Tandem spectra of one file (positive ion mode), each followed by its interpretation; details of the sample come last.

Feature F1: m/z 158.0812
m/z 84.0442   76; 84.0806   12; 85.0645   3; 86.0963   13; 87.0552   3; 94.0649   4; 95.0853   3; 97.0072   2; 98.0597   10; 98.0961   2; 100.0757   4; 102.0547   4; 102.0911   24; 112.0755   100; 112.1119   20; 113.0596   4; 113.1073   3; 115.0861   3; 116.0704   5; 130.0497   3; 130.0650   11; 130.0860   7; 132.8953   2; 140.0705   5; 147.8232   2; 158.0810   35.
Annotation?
Ion formula C7H12NO3+; adduct and structure open. Retention time: 461 s.
Peaks:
- 84.0442 C4H6NO+ (C3H6O2 lost)
- 84.0806 C5H10N+ (C2H2O3 lost)
- 86.0963 C5H12N+ (C2O3 lost)
- 98.0597 C5H8NO+ (C2H4O2 lost)
- 102.0911 C5H12NO+ (C2O2 lost)
- 112.0755 C6H10NO+ (CH2O2 lost)
- 116.0704 C5H10NO2+ (C2H2O lost)
- 130.0860 C6H12NO2+ (CO lost)
- 140.0705 C7H10NO2+ (H2O lost)
- 158.0810 C7H12NO3+ precursor
Possible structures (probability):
- 2-(ethylamino)pentanedioic acid, CCNC(CCC(=O)O)C(=O)O as [M+H-H2O]+, p=10%
- 1-ethyl-5-oxopyrrolidine-2-carboxylic acid, CCN1C(=O)CCC1C(=O)O as [M+H]+, p=6%
- something else, p=84%

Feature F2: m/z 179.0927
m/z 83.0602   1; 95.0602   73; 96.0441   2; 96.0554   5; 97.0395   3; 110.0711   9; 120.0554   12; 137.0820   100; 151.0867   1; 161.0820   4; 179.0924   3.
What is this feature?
Ion formula C8H11N4O+; adduct and structure open. Retention time: 455 s.
Peaks:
- 95.0602 C5H7N2+ (C3H4N2O lost)
- 96.0554 C4H6N3+ (C4H5NO lost)
- 110.0711 C5H8N3+ (C3H3NO lost)
- 120.0554 C6H6N3+ (C2H5NO lost)
- 137.0820 C6H9N4+ (C2H2O lost)
- 161.0820 C8H9N4+ (H2O lost)
- 179.0924 C8H11N4O+ precursor

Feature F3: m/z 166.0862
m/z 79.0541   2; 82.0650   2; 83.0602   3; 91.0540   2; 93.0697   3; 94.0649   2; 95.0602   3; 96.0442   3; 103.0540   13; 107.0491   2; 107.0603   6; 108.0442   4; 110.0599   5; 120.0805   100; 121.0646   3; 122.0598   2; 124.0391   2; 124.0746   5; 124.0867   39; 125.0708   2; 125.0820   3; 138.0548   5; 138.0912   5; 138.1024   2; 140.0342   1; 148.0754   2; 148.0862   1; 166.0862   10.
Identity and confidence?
Likely formula C9H11NO2 ([M+H]+, ion C9H12NO2+). Retention time: 457 s.
Peaks:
- 103.0540 C8H7+ (CH5NO2 lost)
- 110.0599 C6H8NO+ (C3H4O lost)
- 120.0805 C8H10N+ (CH2O2 lost)
- 124.0746 C7H10NO+ (C2H2O lost)
- 138.0548 C7H8NO2+ (C2H4 lost)
- 138.0912 C8H12NO+ (CO lost)
- 166.0862 C9H12NO2+ precursor
Possible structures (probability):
- Cinnamic acid, O=C(O)C=Cc1ccccc1 as [M+NH4]+, p=6%
- Phenylalanine, NC(Cc1ccccc1)C(=O)O as [M+H]+, p=4%
- something else, p=90%

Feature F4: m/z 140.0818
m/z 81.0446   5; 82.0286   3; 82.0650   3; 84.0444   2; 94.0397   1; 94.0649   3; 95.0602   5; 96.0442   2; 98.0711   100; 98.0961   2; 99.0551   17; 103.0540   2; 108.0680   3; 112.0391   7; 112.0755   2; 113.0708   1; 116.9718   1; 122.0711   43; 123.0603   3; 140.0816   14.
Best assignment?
Likely formula C6H9N3O ([M+H]+, ion C6H10N3O+). Retention time: 461 s.
Peaks:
- 81.0446 C4H5N2+ (C2H5NO lost)
- 95.0602 C5H7N2+ (CH3NO lost)
- 98.0711 C4H8N3+ (C2H2O lost)
- 99.0551 C4H7N2O+ (C2H3N lost)
- 122.0711 C6H8N3+ (H2O lost)
- 140.0816 C6H10N3O+ precursor
Possible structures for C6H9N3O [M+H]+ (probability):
- N-(2-methylpyrazol-3-yl)acetamide, CC(=O)Nc1ccnn1C, p=21%
- 4-Amino-5-hydroxymethyl-2-methylpyrimidine, Cc1ncc(CO)c(=N)[nH]1, p=6%
- something else, p=73%

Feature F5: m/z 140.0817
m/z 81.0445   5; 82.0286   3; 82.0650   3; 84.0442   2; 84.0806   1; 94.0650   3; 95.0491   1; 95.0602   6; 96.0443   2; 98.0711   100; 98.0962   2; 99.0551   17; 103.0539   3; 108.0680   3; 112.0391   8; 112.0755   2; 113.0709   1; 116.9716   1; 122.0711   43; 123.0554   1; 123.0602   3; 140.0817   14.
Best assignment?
Likely formula C6H9N3O ([M+H]+, ion C6H10N3O+). Retention time: 456 s.
Peaks:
- 81.0445 C4H5N2+ (C2H5NO lost)
- 95.0602 C5H7N2+ (CH3NO lost)
- 98.0711 C4H8N3+ (C2H2O lost)
- 99.0551 C4H7N2O+ (C2H3N lost)
- 122.0711 C6H8N3+ (H2O lost)
- 140.0817 C6H10N3O+ precursor
Possible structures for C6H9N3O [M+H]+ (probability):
- N-(2-methylpyrazol-3-yl)acetamide, CC(=O)Nc1ccnn1C, p=21%
- 4-Amino-5-hydroxymethyl-2-methylpyrimidine, Cc1ncc(CO)c(=N)[nH]1, p=6%
- something else, p=73%

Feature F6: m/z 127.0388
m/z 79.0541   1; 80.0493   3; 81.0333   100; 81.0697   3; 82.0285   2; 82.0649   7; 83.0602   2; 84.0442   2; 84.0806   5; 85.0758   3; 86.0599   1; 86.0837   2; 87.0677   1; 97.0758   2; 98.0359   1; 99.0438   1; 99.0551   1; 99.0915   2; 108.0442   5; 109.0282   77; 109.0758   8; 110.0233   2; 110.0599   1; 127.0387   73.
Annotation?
Ion formula C6H7O3+; adduct and structure open. Class: Phenols. Retention time: 458 s.
Peaks:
- 81.0333 C5H5O+ (CH2O2 lost)
- 109.0282 C6H5O2+ (H2O lost)
- 127.0387 C6H7O3+ precursor

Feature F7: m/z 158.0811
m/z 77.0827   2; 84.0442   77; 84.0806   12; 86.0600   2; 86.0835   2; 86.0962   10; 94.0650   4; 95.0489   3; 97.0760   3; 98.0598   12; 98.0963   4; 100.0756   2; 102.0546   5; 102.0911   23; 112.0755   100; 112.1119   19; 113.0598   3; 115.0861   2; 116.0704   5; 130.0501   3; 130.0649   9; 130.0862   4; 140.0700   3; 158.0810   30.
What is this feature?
Ion formula C7H12NO3+; adduct and structure open. Retention time: 456 s.
Peaks:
- 84.0442 C4H6NO+ (C3H6O2 lost)
- 84.0806 C5H10N+ (C2H2O3 lost)
- 86.0962 C5H12N+ (C2O3 lost)
- 98.0598 C5H8NO+ (C2H4O2 lost)
- 102.0546 C4H8NO2+ (C3H4O lost)
- 102.0911 C5H12NO+ (C2O2 lost)
- 112.0755 C6H10NO+ (CH2O2 lost)
- 116.0704 C5H10NO2+ (C2H2O lost)
- 130.0862 C6H12NO2+ (CO lost)
- 158.0810 C7H12NO3+ precursor
Possible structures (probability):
- 2-(ethylamino)pentanedioic acid, CCNC(CCC(=O)O)C(=O)O as [M+H-H2O]+, p=10%
- 1-ethyl-5-oxopyrrolidine-2-carboxylic acid, CCN1C(=O)CCC1C(=O)O as [M+H]+, p=6%
- something else, p=84%

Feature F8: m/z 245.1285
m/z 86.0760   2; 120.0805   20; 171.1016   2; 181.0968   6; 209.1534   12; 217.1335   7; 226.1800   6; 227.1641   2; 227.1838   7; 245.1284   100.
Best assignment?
Likely formula C14H16N2O2 ([M+H]+, ion C14H17N2O2+). Retention time: 456 s.
Peaks:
- 120.0805 C8H10N+ (C6H7NO2 lost)
- 181.0968 C9H13N2O2+ (C5H4 lost)
- 217.1335 C13H17N2O+ (CO lost)
- 245.1284 C14H17N2O2+ precursor
Possible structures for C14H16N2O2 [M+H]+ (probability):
- cyclo(L-Phe-D-Pro), O=C1NC(Cc2ccccc2)C(=O)N2CCCC12, p=29%
- CC1C(=O)N2CCCC2C(=O)N1c1ccccc1, p=5%
- something else, p=66%

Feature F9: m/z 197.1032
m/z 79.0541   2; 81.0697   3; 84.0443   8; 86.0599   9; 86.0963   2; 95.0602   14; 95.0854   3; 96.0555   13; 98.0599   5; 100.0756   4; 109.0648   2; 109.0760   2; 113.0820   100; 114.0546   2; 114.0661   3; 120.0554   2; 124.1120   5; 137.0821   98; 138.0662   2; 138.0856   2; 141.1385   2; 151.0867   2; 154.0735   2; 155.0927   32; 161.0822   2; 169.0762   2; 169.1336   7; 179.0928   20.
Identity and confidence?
Likely formula C8H12N4O2 ([M+H]+, ion C8H13N4O2+). Retention time: 462 s.
Peaks:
- 84.0443 C4H6NO+ (C4H7N3O lost)
- 86.0599 C4H8NO+ (C4H5N3O lost)
- 95.0602 C5H7N2+ (C3H6N2O2 lost)
- 96.0555 C4H6N3+ (C4H7NO2 lost)
- 98.0599 C5H8NO+ (C3H5N3O lost)
- 113.0820 C4H9N4+ (C4H4O2 lost)
- 137.0821 C6H9N4+ (C2H4O2 lost)
- 155.0927 C6H11N4O+ (C2H2O lost)
- 179.0928 C8H11N4O+ (H2O lost)

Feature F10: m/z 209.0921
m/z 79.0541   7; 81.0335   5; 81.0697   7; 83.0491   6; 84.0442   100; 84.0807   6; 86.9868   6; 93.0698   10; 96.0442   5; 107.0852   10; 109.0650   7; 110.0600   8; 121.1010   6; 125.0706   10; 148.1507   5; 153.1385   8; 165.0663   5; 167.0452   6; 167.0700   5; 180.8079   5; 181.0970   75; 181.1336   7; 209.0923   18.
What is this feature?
Ion formula C10H13N2O3+; adduct and structure open. Class: Carboxylic acids and derivatives. Retention time: 462 s.
Peaks:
- 79.0541 C6H7+ (C4H6N2O3 lost)
- 81.0335 C5H5O+ (C5H8N2O2 lost)
- 81.0697 C6H9+ (C4H4N2O3 lost)
- 83.0491 C5H7O+ (C5H6N2O2 lost)
- 84.0442 C4H6NO+ (C6H7NO2 lost)
- 84.0807 C5H10N+ (C5H3NO3 lost)
- 93.0698 C7H9+ (C3H4N2O3 lost)
- 96.0442 C5H6NO+ (C5H7NO2 lost)
- 107.0852 C8H11+ (C2H2N2O3 lost)
- 109.0650 C7H9O+ (C3H4N2O2 lost)
- 110.0600 C6H8NO+ (C4H5NO2 lost)
- 121.1010 C9H13+ (CN2O3 lost)
- 125.0706 C6H9N2O+ (C4H4O2 lost)
- 165.0663 C8H9N2O2+ (C2H4O lost)
- 167.0452 C7H7N2O3+ (C3H6 lost)
- 167.0700 C9H11O3+ (CH2N2 lost)
- 181.0970 C9H13N2O2+ (CO lost)
- 209.0923 C10H13N2O3+ precursor
Possible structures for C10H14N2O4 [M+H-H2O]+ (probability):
- Cyclo(Pro-Glu), O=C(O)CCC1NC(=O)C2CCCN2C1=O, p=32%
- PyroGlu-Pro, O=C1CCC(C(=O)N2CCCC2C(=O)O)N1, p=4%
- something else, p=64%

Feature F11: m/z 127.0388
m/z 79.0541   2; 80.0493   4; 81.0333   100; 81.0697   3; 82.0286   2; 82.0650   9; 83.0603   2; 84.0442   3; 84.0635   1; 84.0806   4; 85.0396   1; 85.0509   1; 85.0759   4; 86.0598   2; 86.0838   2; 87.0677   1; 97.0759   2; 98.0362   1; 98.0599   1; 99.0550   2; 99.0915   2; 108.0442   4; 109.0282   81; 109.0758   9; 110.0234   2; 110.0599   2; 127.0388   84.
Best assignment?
Ion formula C6H7O3+; adduct and structure open. Retention time: 463 s.
Peaks:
- 81.0333 C5H5O+ (CH2O2 lost)
- 109.0282 C6H5O2+ (H2O lost)
- 127.0388 C6H7O3+ precursor

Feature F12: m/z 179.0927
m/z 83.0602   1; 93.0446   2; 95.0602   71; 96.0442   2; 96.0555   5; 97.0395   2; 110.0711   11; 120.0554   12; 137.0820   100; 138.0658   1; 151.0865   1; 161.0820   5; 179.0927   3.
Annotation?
Ion formula C8H11N4O+; adduct and structure open. Retention time: 459 s.
Peaks:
- 95.0602 C5H7N2+ (C3H4N2O lost)
- 96.0555 C4H6N3+ (C4H5NO lost)
- 110.0711 C5H8N3+ (C3H3NO lost)
- 120.0554 C6H6N3+ (C2H5NO lost)
- 137.0820 C6H9N4+ (C2H2O lost)
- 161.0820 C8H9N4+ (H2O lost)
- 179.0927 C8H11N4O+ precursor

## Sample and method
Acquired on: Orbitrap Fusion
Run details: method: positive mode, Orbitrap Fusion; material: globomycin standard; run type: standard
Dataset: Globomycin standard mass spectrums positive and negative mode MS and MS/MS
